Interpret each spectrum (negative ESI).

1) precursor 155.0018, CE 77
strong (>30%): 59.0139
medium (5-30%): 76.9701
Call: Formula C3H8O5S ([M-H]-), rings plus double bonds: 0. No structure assigned. Retention time: 3.1 min.
Annotated peaks: 76.9701: CHO2S- (C2H6O3 lost) | 59.0139: C2H3O2- (CH4O3S lost)

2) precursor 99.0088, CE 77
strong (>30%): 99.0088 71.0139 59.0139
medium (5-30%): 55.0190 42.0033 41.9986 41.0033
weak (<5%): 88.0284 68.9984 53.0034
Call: The ion is C4H3O3-. Estimated probability 1.00. Retention time: 3.2 min.
Annotated peaks: 99.0088: C4H3O3- (precursor) | 71.0139: C3H3O2- (CO lost) | 68.9984: C3HO2- (CH2O lost) | 55.0190: C3H3O- (CO2 lost) | 53.0034: C3HO- (CH2O2 lost) | 41.0033: C2HO- (C2H2O2 lost)

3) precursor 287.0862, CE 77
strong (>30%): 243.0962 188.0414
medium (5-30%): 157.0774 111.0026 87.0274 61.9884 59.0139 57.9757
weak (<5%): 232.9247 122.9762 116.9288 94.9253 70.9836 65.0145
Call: The ion is C15H15N2O2S-. Estimated probability 0.96. Retention time: 3.2 min.
Annotated peaks: 243.0962: C14H15N2S- (CO2 lost) | 188.0414: C10H8N2S-• | 157.0774: C10H9N2- | 111.0026: C4H3N2S- | 87.0274: C4H7S- | 59.0139: C2H3O2- | 57.9757: CNS-

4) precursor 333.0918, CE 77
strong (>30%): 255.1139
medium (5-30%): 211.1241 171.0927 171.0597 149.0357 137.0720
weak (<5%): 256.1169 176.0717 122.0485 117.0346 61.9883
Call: The ion is C16H17N2O4S-. Estimated probability 0.99. Retention time: 3.1 min.
Annotated peaks: 255.1139: C15H15N2O2- (CH2O2S lost) | 211.1241: C14H15N2- | 171.0927: C11H11N2- | 171.0597: C7H11N2OS- | 149.0357: C7H5N2O2- | 137.0720: C7H9N2O-

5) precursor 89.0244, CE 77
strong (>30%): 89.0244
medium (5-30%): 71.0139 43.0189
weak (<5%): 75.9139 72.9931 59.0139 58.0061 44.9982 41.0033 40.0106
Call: The ion is C3H5O3-. May be an in-source fragment. Estimated probability 1.00. Retention time: 3.1 min.
Annotated peaks: 89.0244: C3H5O3- (precursor) | 72.9931: C2HO3- (CH4 lost) | 71.0139: C3H3O2- (H2O lost) | 59.0139: C2H3O2- (CH2O lost) | 44.9982: CHO2- (C2H4O lost) | 43.0189: C2H3O- (CH2O2 lost) | 41.0033: C2HO- (CH4O2 lost)

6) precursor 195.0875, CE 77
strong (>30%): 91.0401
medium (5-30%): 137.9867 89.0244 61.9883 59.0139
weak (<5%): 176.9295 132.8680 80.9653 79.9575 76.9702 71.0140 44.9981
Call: The ion is C7H15O6-. Estimated probability 1.00. Retention time: 3.1 min.
Possible structures for C7H16O6 [M-H]- (probability): 3-(2,3-dihydroxypropoxymethoxy)propane-1,2-diol, OCC(O)COCOCC(O)CO 0.20 | 2-(1,3-dihydroxypropan-2-yloxymethoxy)propane-1,3-diol, OCC(CO)OCOC(CO)CO 0.05 | none of these 0.75
Annotated peaks: 91.0401: C3H7O3- | 89.0244: C3H5O3- | 59.0139: C2H3O2-

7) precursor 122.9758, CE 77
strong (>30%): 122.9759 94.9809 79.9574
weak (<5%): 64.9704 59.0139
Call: Ion C2H3O4S-, likely [M-H]- of C2H4O4S; structure open. Likely class: Organic sulfonic acids and derivatives. Estimated probability 1.00. Retention time: 3.2 min.
Possible structures for C2H4O4S [M-H]- (probability): Sulfoacetaldehyde, O=CCS(=O)(=O)O 0.48 | oxirane-2-sulfonic acid, O=S(=O)(O)C1CO1 0.04 | none of these 0.48
Annotated peaks: 122.9759: C2H3O4S- (precursor) | 94.9809: CH3O3S- (CO lost)

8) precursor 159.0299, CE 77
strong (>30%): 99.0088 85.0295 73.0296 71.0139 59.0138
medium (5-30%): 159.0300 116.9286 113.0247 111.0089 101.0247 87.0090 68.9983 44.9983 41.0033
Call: The ion is C6H7O5-. Estimated probability 1.00. Retention time: 3.1 min.
Annotated peaks: 159.0300: C6H7O5- (precursor) | 113.0247: C5H5O3- (CH2O2 lost) | 111.0089: C5H3O3- (CH4O2 lost) | 101.0247: C4H5O3- (C2H2O2 lost) | 99.0088: C4H3O3- (C2H4O2 lost) | 87.0090: C3H3O3- (C3H4O2 lost) | 85.0295: C4H5O2- (C2H2O3 lost) | 73.0296: C3H5O2- (C3H2O3 lost) | 71.0139: C3H3O2- (C3H4O3 lost) | 68.9983: C3HO2- (C3H6O3 lost) | 59.0138: C2H3O2- | 44.9983: CHO2- | 41.0033: C2HO-

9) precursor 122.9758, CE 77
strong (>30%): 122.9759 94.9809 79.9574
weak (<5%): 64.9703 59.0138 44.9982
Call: Ion C2H3O4S-, likely [M-H]- of C2H4O4S; structure open. Estimated probability 1.00. Retention time: 3.1 min.
Possible structures for C2H4O4S [M-H]- (probability): Sulfoacetaldehyde, O=CCS(=O)(=O)O 0.48 | oxirane-2-sulfonic acid, O=S(=O)(O)C1CO1 0.04 | none of these 0.48
Annotated peaks: 122.9759: C2H3O4S- (precursor) | 94.9809: CH3O3S- (CO lost)

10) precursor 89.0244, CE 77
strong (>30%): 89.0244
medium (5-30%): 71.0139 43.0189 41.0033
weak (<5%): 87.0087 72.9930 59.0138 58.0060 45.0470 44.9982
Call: The ion is C3H5O3-. May be an in-source fragment. Estimated probability 1.00. Retention time: 3.2 min.
Annotated peaks: 89.0244: C3H5O3- (precursor) | 72.9930: C2HO3- (CH4 lost) | 71.0139: C3H3O2- (H2O lost) | 59.0138: C2H3O2- (CH2O lost) | 44.9982: CHO2- (C2H4O lost) | 43.0189: C2H3O- (CH2O2 lost) | 41.0033: C2HO- (CH4O2 lost)

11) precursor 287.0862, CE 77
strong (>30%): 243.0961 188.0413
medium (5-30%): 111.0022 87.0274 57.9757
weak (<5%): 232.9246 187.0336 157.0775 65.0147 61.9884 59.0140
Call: Ion C15H15N2O2S-, likely [M-H]- of C15H16N2O2S; structure open. Estimated probability 0.96. Retention time: 3.1 min.
Annotated peaks: 243.0961: C14H15N2S- (CO2 lost) | 188.0413: C10H8N2S-• | 111.0022: C4H3N2S- | 87.0274: C4H7S- | 57.9757: CNS-

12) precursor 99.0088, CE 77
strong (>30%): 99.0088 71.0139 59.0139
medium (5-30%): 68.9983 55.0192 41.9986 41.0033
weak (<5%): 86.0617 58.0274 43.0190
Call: The ion is C4H3O3-. Estimated probability 1.00. Retention time: 3.1 min.
Annotated peaks: 99.0088: C4H3O3- (precursor) | 71.0139: C3H3O2- (CO lost) | 68.9983: C3HO2- (CH2O lost) | 55.0192: C3H3O- (CO2 lost) | 43.0190: C2H3O- (C2O2 lost) | 41.0033: C2HO- (C2H2O2 lost)

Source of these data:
Species: Mus musculus
MS platform: Thermo orbitrap exploris 240
This injection: time: 2 h; treatment: 13C-labelled BCAA (Leu, Ile, Val) tracer; material: differentiated brown adipocytes; genotype: control (empty vector); chromatography: HILIC; ACQUITY UPLC BEH Amide (100 × 2.1mm, 1.7um); Cell
Study: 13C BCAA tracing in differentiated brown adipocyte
